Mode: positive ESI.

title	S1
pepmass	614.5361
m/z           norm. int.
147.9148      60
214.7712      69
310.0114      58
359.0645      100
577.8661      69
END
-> Unassigned. RT = 23.1 min Energy setting: 23.

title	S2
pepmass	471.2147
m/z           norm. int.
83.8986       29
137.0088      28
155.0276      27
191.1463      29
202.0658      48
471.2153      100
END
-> No confident match or formula. RT = 25.0 min Energy setting: 23.

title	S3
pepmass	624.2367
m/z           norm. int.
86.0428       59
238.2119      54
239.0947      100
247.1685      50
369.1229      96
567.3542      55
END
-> Not annotated. RT = 23.3 min Energy setting: 23.

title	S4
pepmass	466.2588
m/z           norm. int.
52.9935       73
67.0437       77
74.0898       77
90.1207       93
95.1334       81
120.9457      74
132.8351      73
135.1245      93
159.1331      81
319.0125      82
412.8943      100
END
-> No annotation. RT = 25.3 min Energy setting: 23.

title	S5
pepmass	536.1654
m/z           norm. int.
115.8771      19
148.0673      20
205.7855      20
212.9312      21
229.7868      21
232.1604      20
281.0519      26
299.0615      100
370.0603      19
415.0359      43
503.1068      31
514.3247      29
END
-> Not annotated. RT = 25.8 min Energy setting: 23.

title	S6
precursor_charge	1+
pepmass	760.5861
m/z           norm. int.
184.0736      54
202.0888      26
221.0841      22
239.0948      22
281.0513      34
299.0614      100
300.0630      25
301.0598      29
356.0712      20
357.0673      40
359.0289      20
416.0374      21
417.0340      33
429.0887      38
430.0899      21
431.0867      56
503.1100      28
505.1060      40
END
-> PC 34:1, C42H82NO8P, [M+H]+; phosphatidylcholine by its class-specific fragments. RT = 26.5 min Energy setting: 23.
Peak formulas, by exact mass: 239.0948 = C15H13NO2+• | 221.0841 = C15H11NO+• | 184.0736 = C5H15NO4P+

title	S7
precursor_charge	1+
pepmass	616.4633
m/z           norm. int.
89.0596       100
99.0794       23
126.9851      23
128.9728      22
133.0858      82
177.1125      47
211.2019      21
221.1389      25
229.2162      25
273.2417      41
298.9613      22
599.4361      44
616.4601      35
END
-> C30H66NO11+; most likely C30H62O11 as [M+NH4]+. No structure assigned. Likely class: Organooxygen compounds. (p = 0.94). RT = 26.6 min Energy setting: 23.
Peak formulas, by exact mass: 616.4601 = C30H66NO11+ precursor | 599.4361 = C30H63O11+ | 273.2417 = C16H33O3+ | 229.2162 = C14H29O2+ | 221.1389 = C10H21O5+ | 177.1125 = C8H17O4+ | 133.0858 = C6H13O3+ | 89.0596 = C4H9O2+
Structure candidates for C30H62O11 [M+NH4]+, most likely first: CCCCCCCCCCOCCOCCOCCOCCOCCOCCOCCOCCOCCOCCO, p=51% | other, p=49%

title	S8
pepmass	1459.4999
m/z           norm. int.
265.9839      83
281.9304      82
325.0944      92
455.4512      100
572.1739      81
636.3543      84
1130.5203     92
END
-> Not annotated. RT = 25.3 min Energy setting: 23.

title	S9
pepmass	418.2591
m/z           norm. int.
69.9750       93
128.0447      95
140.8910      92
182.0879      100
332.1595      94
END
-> No annotation. RT = 26.1 min Energy setting: 23.

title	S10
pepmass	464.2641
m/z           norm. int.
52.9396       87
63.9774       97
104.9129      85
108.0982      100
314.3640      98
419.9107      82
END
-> Unassigned. RT = 26.4 min Energy setting: 23.

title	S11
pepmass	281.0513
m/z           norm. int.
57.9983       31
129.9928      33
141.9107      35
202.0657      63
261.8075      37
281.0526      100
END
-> Not annotated. RT = 25.9 min Energy setting: 23.

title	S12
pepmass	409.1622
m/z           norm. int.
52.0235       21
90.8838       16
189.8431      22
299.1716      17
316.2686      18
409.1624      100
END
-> No annotation. RT = 26.3 min Energy setting: 23.

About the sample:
Sample origin: Homo sapiens
MS platform: Thermo Orbitrap Exploris 240
Study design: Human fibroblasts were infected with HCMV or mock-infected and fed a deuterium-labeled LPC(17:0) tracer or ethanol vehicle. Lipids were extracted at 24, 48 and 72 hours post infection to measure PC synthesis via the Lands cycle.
Treatment: HCMV infection (TB40/E-GFP)
Time: 72 hours post infection
Material: cultured fibroblast cells
Strain: HFF-hTERT fibroblasts
Sample: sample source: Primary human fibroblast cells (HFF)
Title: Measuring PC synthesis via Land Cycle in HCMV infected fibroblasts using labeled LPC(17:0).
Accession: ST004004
